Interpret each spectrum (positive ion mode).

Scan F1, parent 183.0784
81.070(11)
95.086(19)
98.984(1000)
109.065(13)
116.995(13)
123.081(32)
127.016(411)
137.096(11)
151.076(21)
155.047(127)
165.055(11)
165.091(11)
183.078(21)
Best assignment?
Best structure, with high confidence: Triethyl phosphate, CCOP(=O)(OCC)OCC (C6H15O4P, [M+H]+). Class: Organic phosphoric acids and derivatives. Confidence 0.98. Retention 5.4 min.
Possible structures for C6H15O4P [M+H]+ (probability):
  Triethyl phosphate, CCOP(=O)(OCC)OCC: 0.98
  not listed: 0.02
Peak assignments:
  183.078 C6H16O4P+ precursor
  155.047 C4H12O4P+ (C2H4 lost)
  127.016 C2H8O4P+ (C4H8 lost)
  98.984 H4O4P+ (C6H12 lost)

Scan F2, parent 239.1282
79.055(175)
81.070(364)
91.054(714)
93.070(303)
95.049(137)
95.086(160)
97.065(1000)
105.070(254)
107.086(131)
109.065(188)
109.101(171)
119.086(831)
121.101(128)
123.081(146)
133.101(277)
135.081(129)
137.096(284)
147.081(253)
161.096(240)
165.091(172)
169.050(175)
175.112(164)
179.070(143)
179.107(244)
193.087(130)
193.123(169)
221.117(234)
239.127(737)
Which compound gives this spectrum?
The ion is C13H19O4+. Confidence 1.00. Retention 5.3 min.
Peak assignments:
  239.127 C13H19O4+ precursor
  221.117 C13H17O3+ (H2O lost)
  193.123 C12H17O2+ (CH2O2 lost)
  193.087 C11H13O3+ (C2H6O lost)
  179.107 C11H15O2+ (C2H4O2 lost)
  179.070 C10H11O3+ (C3H8O lost)
  175.112 C12H15O+ (CH2O2 + H2O lost)
  169.050 C8H9O4+ (C5H10 lost)
  165.091 C10H13O2+ (C3H6O2 lost)
  161.096 C11H13O+ (C2H6O3 lost)
  147.081 C10H11O+ (C3H8O3 lost)
  137.096 C9H13O+
  135.081 C9H11O+
  133.101 C10H13+
  123.081 C8H11O+
  121.101 C9H13+
  119.086 C9H11+
  109.101 C8H13+
  109.065 C7H9O+
  107.086 C8H11+
  105.070 C8H9+
  97.065 C6H9O+
  95.086 C7H11+
  95.049 C6H7O+
  93.070 C7H9+
  91.054 C7H7+
  81.070 C6H9+
  79.055 C6H7+

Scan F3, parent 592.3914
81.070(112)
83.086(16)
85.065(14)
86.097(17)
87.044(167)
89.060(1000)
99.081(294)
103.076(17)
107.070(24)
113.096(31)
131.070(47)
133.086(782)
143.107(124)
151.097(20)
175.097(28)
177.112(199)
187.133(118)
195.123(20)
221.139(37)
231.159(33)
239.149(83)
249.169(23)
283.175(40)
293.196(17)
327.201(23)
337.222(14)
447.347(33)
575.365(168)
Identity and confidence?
Likely formula C26H54O13 ([M+NH4]+, ion C26H58NO13+). Class: Organooxygen compounds. Confidence 0.99. Retention 5.4 min.
Peak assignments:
  575.365 C26H55O13+ (NH3 lost)
  283.175 C12H27O7+
  239.149 C10H23O6+
  187.133 C10H19O3+
  177.112 C8H17O4+
  143.107 C8H15O2+
  133.086 C6H13O3+
  131.070 C6H11O3+
  99.081 C6H11O+
  89.060 C4H9O2+
  87.044 C4H7O2+
  81.070 C6H9+

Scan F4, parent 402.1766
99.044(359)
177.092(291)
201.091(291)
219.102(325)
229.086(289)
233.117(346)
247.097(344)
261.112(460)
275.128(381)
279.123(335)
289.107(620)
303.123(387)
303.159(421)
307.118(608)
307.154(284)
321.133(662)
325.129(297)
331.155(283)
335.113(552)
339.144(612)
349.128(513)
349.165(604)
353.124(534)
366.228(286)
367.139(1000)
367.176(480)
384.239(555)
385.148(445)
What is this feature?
The ion is C18H28NO9+. Confidence 1.00. Retention 5.4 min.
Peak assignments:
  367.139 C18H23O8+ (H2O + NH3 lost)
  353.124 C17H21O8+ (CH7NO lost)
  349.128 C18H21O7+ (2 H2O + NH3 lost)
  339.144 C17H23O7+ (CH5NO2 lost)
  335.113 C17H19O7+ (CH9NO2 lost)
  325.129 C16H21O7+ (C2H7NO2 lost)
  321.133 C17H21O6+ (CH7NO3 lost)
  307.154 C17H23O5+ (CH5NO4 lost)
  307.118 C16H19O6+ (C2H9NO3 lost)
  303.123 C17H19O5+ (CH9NO4 lost)
  289.107 C16H17O5+
  279.123 C15H19O5+
  275.128 C16H19O4+
  261.112 C15H17O4+
  233.117 C14H17O3+
  219.102 C13H15O3+
  201.091 C13H13O2+
  177.092 C11H13O2+
  99.044 C5H7O2+

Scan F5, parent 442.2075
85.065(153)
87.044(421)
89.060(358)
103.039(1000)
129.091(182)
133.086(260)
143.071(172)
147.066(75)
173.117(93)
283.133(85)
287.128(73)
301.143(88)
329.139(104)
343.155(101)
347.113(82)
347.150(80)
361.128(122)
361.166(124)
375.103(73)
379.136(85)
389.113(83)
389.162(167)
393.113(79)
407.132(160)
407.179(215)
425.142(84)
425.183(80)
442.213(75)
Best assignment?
Likely formula C21H28O9 ([M+NH4]+, ion C21H32NO9+). Confidence 0.97. Retention 5.4 min.
Peak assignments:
  361.166 C20H25O6+ (CH7NO3 lost)
  361.128 C19H21O7+ (C2H11NO2 lost)
  347.150 C19H23O6+ (C2H9NO3 lost)
  347.113 C18H19O7+ (C3H13NO2 lost)
  343.155 C20H23O5+ (CH9NO4 lost)
  329.139 C19H21O5+
  301.143 C18H21O4+
  283.133 C18H19O3+
  173.117 C9H17O3+
  147.066 C6H11O4+
  143.071 C7H11O3+
  133.086 C6H13O3+
  129.091 C7H13O2+
  103.039 C4H7O3+
  89.060 C4H9O2+
  87.044 C4H7O2+
  85.065 C5H9O+

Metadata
Source given for the study: environmental samples
Instrument: Q Exactive
Setting: coral reef, Moorea
Extract: solid-phase extraction (PPL)
Material: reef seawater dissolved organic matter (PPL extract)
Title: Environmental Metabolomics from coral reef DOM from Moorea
